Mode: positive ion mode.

MsmsSpectrum(title="F1", precMz=631.1731, z="1+", collisionEnergy=27.5, moz=[143.019,155.019,161.030,173.030,185.066,221.051,275.098,293.108,439.145,613.162], rel_int=[49,40,56,39,43,54,60,65,100,61], annotation=["C2H7O7+","C3H7O7+","","C3H9O8+","C5H13O7+","","","","","C23H24F3N8O9+ loss of H2O"])
ID: Best formula C23H25F3N8O10 as [M+H]+; not identified further.

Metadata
Study organism: Rhynchosia volubilis
Mass spectrometer: Q Exactive
Data set: Reference metabolome of Rhynchosia volubilis, several tissues, redundant spectra removed
